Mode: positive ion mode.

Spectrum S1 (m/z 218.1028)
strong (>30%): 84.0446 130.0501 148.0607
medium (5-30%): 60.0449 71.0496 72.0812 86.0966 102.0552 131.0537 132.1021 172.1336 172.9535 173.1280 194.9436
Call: Likely formula C9H15NO5 ([M+H]+, ion C9H16NO5+). Likely class: Carboxylic acids and derivatives. (p = 0.95). Retention 0.8 min.
Peak assignments: 60.0449 = C2H6NO+ | 71.0496 = C4H7O+ | 72.0812 = C4H10N+ | 84.0446 = C4H6NO+ | 86.0966 = C5H12N+ | 102.0552 = C4H8NO2+ | 130.0501 = C5H8NO3+ | 132.1021 = C6H14NO2+ | 148.0607 = C5H10NO4+
Chance of each structure for C9H15NO5 [M+H]+: 42% 2-(butanoylamino)pentanedioic acid, CCCC(=O)NC(CCC(=O)O)C(=O)O | 58% not listed

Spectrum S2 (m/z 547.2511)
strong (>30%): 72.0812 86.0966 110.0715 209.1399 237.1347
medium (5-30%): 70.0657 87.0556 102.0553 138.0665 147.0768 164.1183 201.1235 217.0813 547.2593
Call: Ion formula C25H35N6O8+; adduct and structure open. Likely class: Polypeptides. (p = 0.99). Retention 0.9 min.
Peak assignments: 70.0657 = C4H8N+ | 72.0812 = C4H10N+ | 86.0966 = C5H12N+ | 87.0556 = C3H7N2O+ | 102.0553 = C4H8NO2+ | 110.0715 = C5H8N3+ | 138.0665 = C6H8N3O+ | 147.0768 = C5H11N2O3+ | 164.1183 = C9H14N3+ | 201.1235 = C9H17N2O3+ | 217.0813 = C8H13N2O5+

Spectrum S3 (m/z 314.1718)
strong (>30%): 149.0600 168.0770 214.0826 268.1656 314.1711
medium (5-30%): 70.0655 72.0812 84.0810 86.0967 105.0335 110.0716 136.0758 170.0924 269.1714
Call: Best ion formula, uncertain: C14H24N3O5+. This ion alone may not settle the call. (p = 0.67). Retention 1.0 min.
Peak assignments: 70.0655 = C4H8N+ | 72.0812 = C4H10N+ | 84.0810 = C5H10N+ | 86.0967 = C5H12N+ | 105.0335 = C7H5O+ | 110.0716 = C5H8N3+ | 136.0758 = C8H10NO+ | 149.0600 = C9H9O2+ | 168.0770 = C7H10N3O2+ | 170.0924 = C7H12N3O2+ | 214.0826 = C8H12N3O4+ | 268.1656 = C13H22N3O3+ | 314.1711 = C14H24N3O5+ precursor

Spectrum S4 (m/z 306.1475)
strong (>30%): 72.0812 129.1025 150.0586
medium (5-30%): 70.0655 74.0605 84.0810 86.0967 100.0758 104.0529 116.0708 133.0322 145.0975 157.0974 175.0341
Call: Likely formula C12H23N3O4S ([M+H]+, ion C12H24N3O4S+). Likely class: Carboxylic acids and derivatives. (p = 0.99). Retention 1.1 min.
Peak assignments: 70.0655 = C4H8N+ | 72.0812 = C4H10N+ | 74.0605 = C3H8NO+ | 84.0810 = C5H10N+ | 86.0967 = C5H12N+ | 100.0758 = C5H10NO+ | 104.0529 = C4H10NS+ | 116.0708 = C5H10NO2+ | 129.1025 = C6H13N2O+ | 133.0322 = C5H9O2S+ | 145.0975 = C6H13N2O2+ | 150.0586 = C5H12NO2S+ | 157.0974 = C7H13N2O2+

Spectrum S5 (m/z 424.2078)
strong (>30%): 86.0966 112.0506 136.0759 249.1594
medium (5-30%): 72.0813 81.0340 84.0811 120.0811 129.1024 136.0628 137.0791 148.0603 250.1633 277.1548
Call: Likely formula C20H29N3O7 ([M+H]+, ion C20H30N3O7+). Likely class: Polypeptides. (p = 0.97). Retention 1.2 min.
Peak assignments: 72.0813 = C4H10N+ | 81.0340 = C5H5O+ | 84.0811 = C5H10N+ | 86.0966 = C5H12N+ | 112.0506 = C4H6N3O+ | 120.0811 = C8H10N+ | 129.1024 = C6H13N2O+ | 136.0628 = C7H8N2O+• | 136.0759 = C8H10NO+ | 148.0603 = C5H10NO4+ | 249.1594 = C14H21N2O2+ | 277.1548 = C15H21N2O3+
Chance of each structure for C20H29N3O7 [M+H]+: 43% Ile-Tyr-Glu, CCC(C)C(N)C(=O)NC(Cc1ccc(O)cc1)C(=O)NC(CCC(=O)O)C(=O)O | 7% Leu-Tyr-Glu, CC(C)CC(N)C(=O)NC(Cc1ccc(O)cc1)C(=O)NC(CCC(=O)O)C(=O)O | 50% not listed

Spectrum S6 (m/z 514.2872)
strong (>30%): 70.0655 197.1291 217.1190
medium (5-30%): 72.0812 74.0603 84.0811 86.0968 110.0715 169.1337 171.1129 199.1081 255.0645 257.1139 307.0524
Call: Likely formula C23H39N5O8 ([M+H]+, ion C23H40N5O8+). Likely class: Peptidomimetics. (p = 0.99). Retention 1.4 min.
Peak assignments: 70.0655 = C4H8N+ | 72.0812 = C4H10N+ | 74.0603 = C3H8NO+ | 84.0811 = C5H10N+ | 86.0968 = C5H12N+ | 110.0715 = C5H8N3+ | 169.1337 = C9H17N2O+ | 171.1129 = C8H15N2O2+ | 197.1291 = C10H17N2O2+ | 199.1081 = C9H15N2O3+ | 217.1190 = C9H17N2O4+ | 257.1139 = C11H17N2O5+
Chance of each structure for C23H39N5O8 [M+H]+: 19% CC(C)C(N)C(=O)N1CCCC1C(=O)NC(C(=O)N1CCCC1C(=O)NC(C(=O)O)C(C)O)C(C)O (in silico) | 81% not listed

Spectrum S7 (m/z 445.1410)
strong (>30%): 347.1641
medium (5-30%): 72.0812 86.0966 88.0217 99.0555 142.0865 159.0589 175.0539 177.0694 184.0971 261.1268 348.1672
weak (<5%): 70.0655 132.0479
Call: Likely formula C15H29N2O9PS ([M+H]+, ion C15H30N2O9PS+). Likely class: Carboxylic acids and derivatives. (p = 0.93). Retention 1.6 min.
Peak assignments: 70.0655 = C4H8N+ | 72.0812 = C4H10N+ | 86.0966 = C5H12N+ | 88.0217 = C3H6NS+ | 99.0555 = C4H7N2O+ | 132.0479 = C5H10NOS+ | 142.0865 = C7H12NO2+ | 159.0589 = C6H11N2OS+ | 184.0971 = C9H14NO3+ | 347.1641 = C15H27N2O5S+

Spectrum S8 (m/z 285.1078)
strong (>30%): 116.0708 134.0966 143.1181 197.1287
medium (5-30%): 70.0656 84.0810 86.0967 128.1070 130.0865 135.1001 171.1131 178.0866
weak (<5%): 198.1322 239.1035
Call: Best formula C12H16N2O6 as [M+H]+; not identified further. Retention 1.7 min.
Peak assignments: 70.0656 = C4H8N+ | 84.0810 = C5H10N+ | 86.0967 = C5H12N+ | 116.0708 = C5H10NO2+ | 128.1070 = C7H14NO+ | 130.0865 = C6H12NO2+ | 134.0966 = C9H12N+ | 171.1131 = C8H15N2O2+ | 178.0866 = C10H12NO2+ | 197.1287 = C10H17N2O2+ | 239.1035 = C11H15N2O4+

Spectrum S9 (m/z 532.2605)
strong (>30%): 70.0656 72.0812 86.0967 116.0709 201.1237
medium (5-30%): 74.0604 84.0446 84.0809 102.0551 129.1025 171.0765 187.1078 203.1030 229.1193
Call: Likely formula C22H37N5O10 ([M+H]+, ion C22H38N5O10+). (p = 0.96). Retention 1.7 min.
Peak assignments: 70.0656 = C4H8N+ | 72.0812 = C4H10N+ | 74.0604 = C3H8NO+ | 84.0446 = C4H6NO+ | 84.0809 = C5H10N+ | 86.0967 = C5H12N+ | 102.0551 = C4H8NO2+ | 116.0709 = C5H10NO2+ | 129.1025 = C6H13N2O+ | 171.0765 = C7H11N2O3+ | 187.1078 = C8H15N2O3+ | 201.1237 = C9H17N2O3+ | 203.1030 = C8H15N2O4+ | 229.1193 = C10H17N2O4+

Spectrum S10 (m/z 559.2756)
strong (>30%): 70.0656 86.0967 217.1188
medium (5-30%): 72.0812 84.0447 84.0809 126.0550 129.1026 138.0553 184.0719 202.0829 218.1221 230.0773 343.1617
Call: Likely formula C23H38N6O10 ([M+H]+, ion C23H39N6O10+). Likely class: Polypeptides. (p = 0.98). Retention 1.7 min.
Peak assignments: 70.0656 = C4H8N+ | 72.0812 = C4H10N+ | 84.0447 = C4H6NO+ | 84.0809 = C5H10N+ | 86.0967 = C5H12N+ | 126.0550 = C6H8NO2+ | 129.1026 = C6H13N2O+ | 138.0553 = C7H8NO2+ | 184.0719 = C7H10N3O3+ | 202.0829 = C7H12N3O4+ | 230.0773 = C8H12N3O5+

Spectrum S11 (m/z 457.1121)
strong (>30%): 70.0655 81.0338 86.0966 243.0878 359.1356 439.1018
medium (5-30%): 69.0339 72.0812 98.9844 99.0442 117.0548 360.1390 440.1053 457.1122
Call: C17H21N4O9P, [M+H]+: flavin mononucleotide or an isomer (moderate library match). Cc1cc2nc3c(=O)[nH]c(=O)nc-3n(CC(O)C(O)C(O)COP(=O)(O)O)c2cc1C. Belongs to Nucleosides, nucleotides, and analogues > Flavin nucleotides. Retention 1.9 min.
Peak assignments: 69.0339 = C4H5O+ | 70.0655 = C4H8N+ | 72.0812 = C4H10N+ | 81.0338 = C5H5O+ | 98.9844 = H4O4P+ | 99.0442 = C5H7O2+ | 117.0548 = C5H9O3+ | 359.1356 = C17H19N4O5+ | 439.1018 = C17H20N4O8P+ | 457.1122 = C17H22N4O9P+ precursor

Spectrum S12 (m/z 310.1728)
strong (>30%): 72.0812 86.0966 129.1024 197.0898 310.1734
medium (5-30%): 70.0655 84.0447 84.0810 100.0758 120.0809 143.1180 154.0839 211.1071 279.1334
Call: Likely formula C13H25N3O4 ([M+Na]+, ion C13H25N3NaO4+). (p = 0.90). Retention 1.9 min.
Peak assignments: 70.0655 = C4H8N+ | 72.0812 = C4H10N+ | 84.0447 = C4H6NO+ | 84.0810 = C5H10N+ | 86.0966 = C5H12N+ | 100.0758 = C5H10NO+ | 120.0809 = C8H10N+ | 129.1024 = C6H13N2O+ | 143.1180 = C7H15N2O+ | 154.0839 = C6H13NNaO2+ | 197.0898 = C7H14N2NaO3+ | 211.1071 = C10H15N2O3+ | 279.1334 = C12H20N2NaO4+ | 310.1734 = C13H25N3NaO4+ precursor

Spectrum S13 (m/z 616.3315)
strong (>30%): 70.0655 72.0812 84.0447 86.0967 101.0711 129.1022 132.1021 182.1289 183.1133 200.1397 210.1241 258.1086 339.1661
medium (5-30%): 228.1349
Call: Likely formula C26H45N7O10 ([M+H]+, ion C26H46N7O10+). Likely class: Carboxylic acids and derivatives. (p = 0.97). Retention 1.9 min.
Peak assignments: 70.0655 = C4H8N+ | 72.0812 = C4H10N+ | 84.0447 = C4H6NO+ | 86.0967 = C5H12N+ | 101.0711 = C4H9N2O+ | 129.1022 = C6H13N2O+ | 132.1021 = C6H14NO2+ | 182.1289 = C9H16N3O+ | 183.1133 = C9H15N2O2+ | 200.1397 = C9H18N3O2+ | 210.1241 = C10H16N3O2+ | 228.1349 = C10H18N3O3+

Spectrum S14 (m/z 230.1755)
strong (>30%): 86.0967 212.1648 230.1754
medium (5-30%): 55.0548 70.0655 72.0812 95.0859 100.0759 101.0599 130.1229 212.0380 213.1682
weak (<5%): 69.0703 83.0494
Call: Ion formula C12H24NO3+; adduct and structure open. (p = 0.99). Retention 2.2 min.
Peak assignments: 55.0548 = C4H7+ | 69.0703 = C5H9+ | 70.0655 = C4H8N+ | 72.0812 = C4H10N+ | 86.0967 = C5H12N+ | 95.0859 = C7H11+ | 100.0759 = C5H10NO+ | 101.0599 = C5H9O2+ | 130.1229 = C7H16NO+ | 212.1648 = C12H22NO2+ | 230.1754 = C12H24NO3+ precursor

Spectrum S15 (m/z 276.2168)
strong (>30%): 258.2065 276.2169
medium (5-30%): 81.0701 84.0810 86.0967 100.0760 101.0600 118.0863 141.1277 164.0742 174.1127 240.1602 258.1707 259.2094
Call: Best ion formula, uncertain: C14H30NO4+. (p = 0.66). Retention 2.3 min.
Peak assignments: 81.0701 = C6H9+ | 84.0810 = C5H10N+ | 86.0967 = C5H12N+ | 100.0760 = C5H10NO+ | 101.0600 = C5H9O2+ | 118.0863 = C5H12NO2+ | 141.1277 = C9H17O+ | 174.1127 = C8H16NO3+ | 258.2065 = C14H28NO3+ | 276.2169 = C14H30NO4+ precursor

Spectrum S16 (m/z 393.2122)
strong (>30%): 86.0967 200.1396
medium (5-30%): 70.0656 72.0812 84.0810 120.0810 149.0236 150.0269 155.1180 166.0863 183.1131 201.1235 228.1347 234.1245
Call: Likely formula C19H28N4O5 ([M+H]+, ion C19H29N4O5+). Likely class: Polypeptides. (p = 0.96). Retention 2.4 min.
Peak assignments: 70.0656 = C4H8N+ | 72.0812 = C4H10N+ | 84.0810 = C5H10N+ | 86.0967 = C5H12N+ | 120.0810 = C8H10N+ | 149.0236 = C8H5O3+ | 155.1180 = C8H15N2O+ | 166.0863 = C9H12NO2+ | 183.1131 = C9H15N2O2+ | 200.1396 = C9H18N3O2+ | 201.1235 = C9H17N2O3+ | 228.1347 = C10H18N3O3+ | 234.1245 = C12H16N3O2+

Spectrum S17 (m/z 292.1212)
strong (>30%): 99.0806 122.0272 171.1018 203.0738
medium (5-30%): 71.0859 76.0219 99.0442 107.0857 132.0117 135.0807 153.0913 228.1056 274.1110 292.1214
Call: Likely formula C12H21NO5S ([M+H]+, ion C12H22NO5S+). Likely class: Carboxylic acids and derivatives. (p = 0.99). Retention 2.5 min.
Peak assignments: 71.0859 = C5H11+ | 76.0219 = C2H6NS+ | 99.0442 = C5H7O2+ | 99.0806 = C6H11O+ | 107.0857 = C8H11+ | 122.0272 = C3H8NO2S+ | 132.0117 = C4H6NO2S+ | 135.0807 = C9H11O+ | 153.0913 = C9H13O2+ | 171.1018 = C9H15O3+ | 203.0738 = C9H15O3S+ | 228.1056 = C11H18NO2S+ | 274.1110 = C12H20NO4S+ | 292.1214 = C12H22NO5S+ precursor

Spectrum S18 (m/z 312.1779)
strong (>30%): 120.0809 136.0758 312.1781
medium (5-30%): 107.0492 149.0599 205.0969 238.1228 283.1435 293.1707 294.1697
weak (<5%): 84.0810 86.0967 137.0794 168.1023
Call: Likely formula C14H27NO5 ([M+Na]+, ion C14H27NNaO5+). This ion alone may not settle the call. (p = 0.91). Retention 2.5 min.
Peak assignments: 84.0810 = C5H10N+ | 86.0967 = C5H12N+ | 107.0492 = C7H7O+ | 120.0809 = C8H10N+ | 136.0758 = C8H10NO+ | 149.0599 = C9H9O2+ | 168.1023 = C9H14NO2+ | 294.1697 = C14H25NNaO4+ | 312.1781 = C14H27NNaO5+ precursor

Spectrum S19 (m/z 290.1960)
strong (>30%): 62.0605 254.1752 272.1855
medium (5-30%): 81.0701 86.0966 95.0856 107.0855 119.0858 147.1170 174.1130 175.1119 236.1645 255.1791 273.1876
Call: Likely formula C14H27NO5 ([M+H]+, ion C14H28NO5+). (p = 0.97). Retention 2.5 min.
Peak assignments: 62.0605 = C2H8NO+ | 81.0701 = C6H9+ | 86.0966 = C5H12N+ | 95.0856 = C7H11+ | 107.0855 = C8H11+ | 119.0858 = C9H11+ | 147.1170 = C11H15+ | 174.1130 = C8H16NO3+ | 175.1119 = C12H15O+ | 236.1645 = C14H22NO2+ | 254.1752 = C14H24NO3+ | 272.1855 = C14H26NO4+

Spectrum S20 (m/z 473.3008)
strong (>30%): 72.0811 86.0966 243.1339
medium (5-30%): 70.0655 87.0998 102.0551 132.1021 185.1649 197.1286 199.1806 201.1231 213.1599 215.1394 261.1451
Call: Likely formula C22H40N4O7 ([M+H]+, ion C22H41N4O7+). (p = 0.98). Retention 2.6 min.
Peak assignments: 70.0655 = C4H8N+ | 72.0811 = C4H10N+ | 86.0966 = C5H12N+ | 102.0551 = C4H8NO2+ | 132.1021 = C6H14NO2+ | 185.1649 = C10H21N2O+ | 197.1286 = C10H17N2O2+ | 199.1806 = C11H23N2O+ | 201.1231 = C9H17N2O3+ | 213.1599 = C11H21N2O2+ | 215.1394 = C10H19N2O3+ | 243.1339 = C11H19N2O4+ | 261.1451 = C11H21N2O5+

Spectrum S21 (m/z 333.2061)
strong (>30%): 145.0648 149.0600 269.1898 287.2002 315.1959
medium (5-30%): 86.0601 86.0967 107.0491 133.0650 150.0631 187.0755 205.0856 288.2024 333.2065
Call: The ion is best explained as C20H29O4+. Retention 2.7 min.
Peak assignments: 107.0491 = C7H7O+ | 133.0650 = C9H9O+ | 145.0648 = C10H9O+ | 149.0600 = C9H9O2+ | 187.0755 = C12H11O2+ | 205.0856 = C12H13O3+ | 269.1898 = C19H25O+ | 287.2002 = C19H27O2+ | 315.1959 = C20H27O3+ | 333.2065 = C20H29O4+ precursor

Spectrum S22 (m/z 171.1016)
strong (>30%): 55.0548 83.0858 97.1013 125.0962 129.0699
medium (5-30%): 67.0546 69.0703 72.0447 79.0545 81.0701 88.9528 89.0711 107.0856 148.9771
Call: Ion formula C9H15O3+; adduct and structure open. Likely class: Lactones. (p = 1.00). Retention 2.8 min.
Peak assignments: 55.0548 = C4H7+ | 67.0546 = C5H7+ | 69.0703 = C5H9+ | 79.0545 = C6H7+ | 81.0701 = C6H9+ | 83.0858 = C6H11+ | 97.1013 = C7H13+ | 107.0856 = C8H11+ | 125.0962 = C8H13O+

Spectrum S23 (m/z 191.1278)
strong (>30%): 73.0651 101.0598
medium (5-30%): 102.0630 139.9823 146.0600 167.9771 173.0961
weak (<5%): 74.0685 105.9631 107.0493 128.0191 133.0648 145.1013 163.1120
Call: Likely formula C9H18O4 ([M+H]+, ion C9H19O4+). (p = 0.94). Retention 2.8 min.
Peak assignments: 73.0651 = C4H9O+ | 101.0598 = C5H9O2+ | 107.0493 = C7H7O+
Chance of each structure for C9H18O4 [M+H]+: 43% 1-(1-methoxypropan-2-yloxy)propan-2-yl acetate, COCC(C)OCC(C)OC(C)=O | 6% 2-(1-methoxypropan-2-yloxy)propyl acetate, COCC(C)OC(C)COC(C)=O | 4% 2-(2-methoxypropoxy)propyl acetate, COC(C)COC(C)COC(C)=O | 47% not listed

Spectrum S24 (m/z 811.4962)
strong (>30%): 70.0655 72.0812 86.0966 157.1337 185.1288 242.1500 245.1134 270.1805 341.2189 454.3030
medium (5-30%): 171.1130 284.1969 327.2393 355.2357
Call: Likely formula C38H66N8O11 ([M+H]+, ion C38H67N8O11+). (p = 0.92). Retention 3.0 min.
Peak assignments: 70.0655 = C4H8N+ | 72.0812 = C4H10N+ | 86.0966 = C5H12N+ | 157.1337 = C8H17N2O+ | 171.1130 = C8H15N2O2+ | 185.1288 = C9H17N2O2+ | 242.1500 = C11H20N3O3+ | 245.1134 = C10H17N2O5+ | 284.1969 = C14H26N3O3+ | 327.2393 = C16H31N4O3+

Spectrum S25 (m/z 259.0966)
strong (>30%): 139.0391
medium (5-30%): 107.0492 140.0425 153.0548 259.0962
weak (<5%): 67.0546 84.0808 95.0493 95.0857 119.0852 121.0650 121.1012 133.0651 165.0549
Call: Likely formula C15H14O4 ([M+H]+, ion C15H15O4+). (p = 0.90). Retention 3.0 min.
Peak assignments: 107.0492 = C7H7O+ | 139.0391 = C7H7O3+ | 153.0548 = C8H9O3+ | 259.0962 = C15H15O4+ precursor
Chance of each structure for C15H14O4 [M+H]+: 13% Apigeniflavan, Oc1ccc(C2CCc3c(O)cc(O)cc3O2)cc1 | 11% 5'-Hydroxyequol, Oc1ccc(C2COc3cc(O)cc(O)c3C2)cc1 | 76% not listed

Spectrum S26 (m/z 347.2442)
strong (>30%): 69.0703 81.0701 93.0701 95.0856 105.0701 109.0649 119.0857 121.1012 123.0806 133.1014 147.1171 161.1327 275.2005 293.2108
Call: Likely formula C18H34O6 ([M+H]+, ion C18H35O6+). Likely class: Fatty Acyls. (p = 0.97). Retention 3.0 min.
Peak assignments: 69.0703 = C5H9+ | 81.0701 = C6H9+ | 93.0701 = C7H9+ | 95.0856 = C7H11+ | 105.0701 = C8H9+ | 109.0649 = C7H9O+ | 119.0857 = C9H11+ | 121.1012 = C9H13+ | 123.0806 = C8H11O+ | 133.1014 = C10H13+ | 147.1171 = C11H15+ | 161.1327 = C12H17+ | 275.2005 = C18H27O2+ | 293.2108 = C18H29O3+

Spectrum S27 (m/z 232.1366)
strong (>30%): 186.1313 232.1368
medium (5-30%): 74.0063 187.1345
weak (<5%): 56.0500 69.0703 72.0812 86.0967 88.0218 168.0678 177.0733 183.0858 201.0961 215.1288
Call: Likely formula C11H21NO2S ([M+H]+, ion C11H22NO2S+). Likely class: Carboxylic acids and derivatives. (p = 0.98). Retention 3.1 min.
Peak assignments: 74.0063 = C2H4NS+ | 186.1313 = C10H20NS+ | 232.1368 = C11H22NO2S+ precursor
Chance of each structure for C11H21NO2S [M+H]+: 35% 2-heptyl-1,3-thiazolidine-4-carboxylic acid, CCCCCCCC1NC(C(=O)O)CS1 | 3% 2-hexyl-1,3-thiazinane-4-carboxylic acid, CCCCCCC1NC(C(=O)O)CCS1 | 62% not listed

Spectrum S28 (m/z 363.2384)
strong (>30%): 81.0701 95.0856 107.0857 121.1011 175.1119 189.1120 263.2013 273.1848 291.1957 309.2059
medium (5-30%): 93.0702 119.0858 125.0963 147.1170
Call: Likely formula C18H34O7 ([M+H]+, ion C18H35O7+). (p = 0.97). Retention 3.1 min.
Peak assignments: 81.0701 = C6H9+ | 93.0702 = C7H9+ | 95.0856 = C7H11+ | 107.0857 = C8H11+ | 119.0858 = C9H11+ | 121.1011 = C9H13+ | 125.0963 = C8H13O+ | 147.1170 = C11H15+ | 175.1119 = C12H15O+ | 189.1120 = C9H17O4+ | 263.2013 = C17H27O2+ | 273.1848 = C18H25O2+ | 291.1957 = C18H27O3+ | 309.2059 = C18H29O4+

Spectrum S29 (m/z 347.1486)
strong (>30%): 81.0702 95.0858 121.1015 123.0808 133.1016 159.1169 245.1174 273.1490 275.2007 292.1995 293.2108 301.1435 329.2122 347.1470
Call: Ion formula C19H23O6+; adduct and structure open. (p = 1.00). Retention 3.3 min.
Peak assignments: 81.0702 = C6H9+ | 95.0858 = C7H11+ | 121.1015 = C9H13+ | 123.0808 = C8H11O+ | 133.1016 = C10H13+ | 159.1169 = C12H15+ | 245.1174 = C15H17O3+ | 273.1490 = C17H21O3+ | 301.1435 = C18H21O4+ | 347.1470 = C19H23O6+ precursor

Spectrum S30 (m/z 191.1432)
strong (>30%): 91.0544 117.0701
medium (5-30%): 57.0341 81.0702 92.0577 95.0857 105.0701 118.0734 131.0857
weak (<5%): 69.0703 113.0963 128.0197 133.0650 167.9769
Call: Ion formula C13H19O+; adduct and structure open. Likely class: Benzene and substituted derivatives. (p = 0.99). Retention 3.7 min.
Peak assignments: 57.0341 = C3H5O+ | 81.0702 = C6H9+ | 91.0544 = C7H7+ | 95.0857 = C7H11+ | 105.0701 = C8H9+ | 117.0701 = C9H9+ | 131.0857 = C10H11+

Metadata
Organism or sample type: Mus musculus
Instrument: Q Exactive
Study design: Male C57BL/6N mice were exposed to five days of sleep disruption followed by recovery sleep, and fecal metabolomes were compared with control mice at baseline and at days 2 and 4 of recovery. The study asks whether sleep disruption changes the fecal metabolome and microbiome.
Strain: C57BL/6N
Method: C18 UHPLC, Q Exactive, positive mode
Material: feces
Dataset: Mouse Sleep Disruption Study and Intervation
Keywords: Sleep Disruption
MassIVE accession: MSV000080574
